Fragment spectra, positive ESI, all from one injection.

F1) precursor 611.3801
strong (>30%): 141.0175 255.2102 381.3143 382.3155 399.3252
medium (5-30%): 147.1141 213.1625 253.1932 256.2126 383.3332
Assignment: Composition C33H55O10+; not identified further. (p = 0.99). tR 5.6 min.
Annotated peaks: 141.0175 = C6H5O4+; 213.1625 = C16H21+; 253.1932 = C19H25+; 255.2102 = C19H27+; 381.3143 = C27H41O+; 383.3332 = C27H43O+; 399.3252 = C27H43O2+

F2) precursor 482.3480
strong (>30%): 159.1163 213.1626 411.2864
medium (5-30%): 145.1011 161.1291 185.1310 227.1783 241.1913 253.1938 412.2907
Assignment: Ion C27H48NO6+, likely [M+NH4]+ of C27H44O6; structure open. (p = 0.91). tR 5.7 min.
Annotated peaks: 145.1011 = C11H13+; 159.1163 = C12H15+; 185.1310 = C14H17+; 213.1626 = C16H21+; 227.1783 = C17H23+; 253.1938 = C19H25+; 411.2864 = C27H39O3+ (H9NO3 lost)
Possible structures for C27H44O6 [M+NH4]+ (probability): 0.26 CC(CC=CC(CO)C(=O)O)C1CCC2C3C(O)CC4CC(O)CCC4(C)C3CC(O)C12C; 0.74 none of these

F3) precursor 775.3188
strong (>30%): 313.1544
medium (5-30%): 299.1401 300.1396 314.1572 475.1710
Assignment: Ion C40H47N4O12+, likely [M+H]+ of C40H46N4O12; structure open. (p = 0.95). tR 5.7 min.
Annotated peaks: 313.1544 = C18H21N2O3+

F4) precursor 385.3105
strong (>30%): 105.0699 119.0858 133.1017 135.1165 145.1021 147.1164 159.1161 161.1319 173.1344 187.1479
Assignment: Composition C26H41O2+; not identified further. (p = 1.00). tR 5.9 min.
Annotated peaks: 105.0699 = C8H9+; 119.0858 = C9H11+; 133.1017 = C10H13+; 135.1165 = C10H15+; 145.1021 = C11H13+; 147.1164 = C11H15+; 159.1161 = C12H15+; 161.1319 = C12H17+; 187.1479 = C14H19+ (C12H22O2 lost)

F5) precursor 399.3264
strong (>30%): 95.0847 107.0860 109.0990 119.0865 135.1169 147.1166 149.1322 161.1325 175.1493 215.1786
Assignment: Composition C27H43O2+; not identified further. May be an in-source fragment. (p = 1.00). tR 6.2 min.
Annotated peaks: 95.0847 = C7H11+; 107.0860 = C8H11+; 119.0865 = C9H11+; 135.1169 = C10H15+; 147.1166 = C11H15+; 149.1322 = C11H17+; 161.1325 = C12H17+; 175.1493 = C13H19+; 215.1786 = C16H23+ (C11H20O2 lost)

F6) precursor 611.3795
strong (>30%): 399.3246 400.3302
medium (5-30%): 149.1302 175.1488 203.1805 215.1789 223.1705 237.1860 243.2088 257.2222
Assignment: Level 3: related to the [M+H]+ ion of 23-carboxy-7-hydroxy-24-norcholan-3-yl b-D-glucopyranosiduronic acid, CC(CCC(=O)O)C1CCC2C3C(O)CC4CC(OC5OC(C(=O)O)C(O)C(O)C5O)CCC4(C)C3CCC12C, with +C3H6 (+42.0470 Da). 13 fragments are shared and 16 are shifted. That gives C33H54O10 ([M+H]+). The link is tentative. tR 6.2 min.
Annotated peaks: 175.1488 = C13H19+; 203.1805 = C15H23+; 215.1789 = C16H23+; 223.1705 = C14H23O2+; 237.1860 = C15H25O2+; 243.2088 = C18H27+; 399.3246 = C27H43O2+

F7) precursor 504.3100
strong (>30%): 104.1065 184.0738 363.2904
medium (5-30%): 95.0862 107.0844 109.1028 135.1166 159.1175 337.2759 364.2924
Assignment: Composition C25H47NO7P+; not identified further. (p = 0.99). tR 6.5 min.
Annotated peaks: 95.0862 = C7H11+; 104.1065 = C5H14NO+; 107.0844 = C8H11+; 135.1166 = C10H15+; 159.1175 = C12H15+; 363.2904 = C23H39O3+ (C2H8NO4P lost)

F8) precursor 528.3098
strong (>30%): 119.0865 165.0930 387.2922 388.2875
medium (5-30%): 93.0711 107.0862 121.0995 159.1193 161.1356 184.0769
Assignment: Composition C27H47NO7P+; not identified further. (p = 0.96). tR 6.6 min.
Annotated peaks: 107.0862 = C8H11+; 119.0865 = C9H11+; 184.0769 = C12H10NO+

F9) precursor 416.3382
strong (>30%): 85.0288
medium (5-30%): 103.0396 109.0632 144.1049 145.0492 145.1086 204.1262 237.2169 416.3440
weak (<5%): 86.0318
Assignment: Composition C23H46NO5+; not identified further. (p = 0.99). tR 6.7 min.
Annotated peaks: 85.0288 = C4H5O2+; 103.0396 = C4H7O3+; 109.0632 = C7H9O+; 145.0492 = C6H9O4+

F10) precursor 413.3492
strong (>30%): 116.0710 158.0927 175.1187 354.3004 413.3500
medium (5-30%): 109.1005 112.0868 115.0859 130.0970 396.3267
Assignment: Level 2: C16:0 N-Acyl Arginine | C22H44N4O3 | [M+H]+ | CCCCCCCCCCCCCCCC(=O)NC(CCCN=C(N)N)C(=O)O Chain, branch and double-bond positions are not determined. tR 6.9 min.
Annotated peaks: 109.1005 = C8H13+; 112.0868 = C5H10N3+; 115.0859 = C5H11N2O+; 116.0710 = C5H10NO2+; 130.0970 = C5H12N3O+; 158.0927 = C6H12N3O2+; 175.1187 = C6H15N4O2+; 354.3004 = C21H40NO3+ (CH5N3 lost); 413.3500 = C22H45N4O3+ (precursor)

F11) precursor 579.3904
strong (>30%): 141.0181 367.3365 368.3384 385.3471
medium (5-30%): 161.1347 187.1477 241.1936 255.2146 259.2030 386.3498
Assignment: Composition C33H55O8+; not identified further. Likely class: Steroids and steroid derivatives. (p = 0.99). tR 6.9 min.
Annotated peaks: 141.0181 = C6H5O4+; 187.1477 = C14H19+; 241.1936 = C18H25+; 259.2030 = C18H27O+; 367.3365 = C27H43+; 385.3471 = C27H45O+ (C6H10O7 lost)

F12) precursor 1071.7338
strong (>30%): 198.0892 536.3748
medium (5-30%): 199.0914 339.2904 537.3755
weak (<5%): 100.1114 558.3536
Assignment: [2M+H]+ of LPC 19:1, C27H54NO7P. Another ion of the same compound would help confirm this. (p = 0.90). tR 7.1 min.
Annotated peaks: 100.1114 = C6H14N+

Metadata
Sample origin: Mus musculus
MS platform: maXis
Preparation in this study: Frozen tissue extracted with methanol-water (7:3), sulfadimethoxine internal standard; reverse phase C18 LC, ESI positive, maXis Impact HD QTOF.
Method: C18 reverse phase, ESI positive, maXis Impact HD
Extract: methanol-water (7:3)
Treatment: gavage of phenylalanocholic, leucocholic and tyrosocholic acid mix
Material: gall bladder
Health: healthy
Background: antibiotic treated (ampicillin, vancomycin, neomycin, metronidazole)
Dataset: Antibiotic Mice All Tissue
Tags: Antibiotics, Bile Acids, Mice tissue
